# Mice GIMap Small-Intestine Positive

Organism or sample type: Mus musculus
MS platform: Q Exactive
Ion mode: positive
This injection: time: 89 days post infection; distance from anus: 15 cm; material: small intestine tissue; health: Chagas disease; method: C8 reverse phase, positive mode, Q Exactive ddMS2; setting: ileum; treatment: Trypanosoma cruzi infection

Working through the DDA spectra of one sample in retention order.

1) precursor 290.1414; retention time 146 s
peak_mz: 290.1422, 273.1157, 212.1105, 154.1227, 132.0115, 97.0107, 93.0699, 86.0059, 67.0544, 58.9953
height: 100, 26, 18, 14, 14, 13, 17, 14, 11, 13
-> Ion C13H24NO4S+, likely [M+H]+ of C13H23NO4S; structure open. Likely class: Carboxylic acids and derivatives. (p = 0.99).
Possible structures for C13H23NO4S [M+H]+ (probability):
  0.19 COC(=O)CCCCCCCC1NC(C(=O)O)CS1 (in silico)
  0.81 something else
Assigned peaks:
  290.1422 = precursor
  273.1157 = C13H21O4S+ (NH3 lost)
  212.1105 = C11H18NOS+ (C2H6O3 lost)
  154.1227 = C9H16NO+
  132.0115 = C4H6NO2S+
  97.0107 = C5H5S+
  93.0699 = C7H9+
  86.0059 = C3H4NS+
  67.0544 = C5H7+
  58.9953 = C2H3S+

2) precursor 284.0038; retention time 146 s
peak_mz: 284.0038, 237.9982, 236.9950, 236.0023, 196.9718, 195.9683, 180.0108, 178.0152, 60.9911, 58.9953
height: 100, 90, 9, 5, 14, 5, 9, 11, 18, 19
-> Unknown.

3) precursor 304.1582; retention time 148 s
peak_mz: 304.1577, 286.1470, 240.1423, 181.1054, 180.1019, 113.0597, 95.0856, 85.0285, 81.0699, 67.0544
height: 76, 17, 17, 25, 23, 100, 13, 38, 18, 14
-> The ion is C14H26NO4S+. (p = 0.98).
Possible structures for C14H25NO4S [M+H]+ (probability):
  0.16 O=C(O)CCCCCCCCCC1NC(C(=O)O)CS1 (in silico)
  0.84 something else
Assigned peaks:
  304.1577 = precursor
  286.1470 = C14H24NO3S+ (H2O lost)
  240.1423 = C13H22NOS+ (CH2O2 + H2O lost)
  181.1054 = C11H17S+
  180.1019 = C10H14NO2+
  113.0597 = C6H9O2+
  95.0856 = C7H11+
  85.0285 = C4H5O2+
  81.0699 = C6H9+
  67.0544 = C5H7+
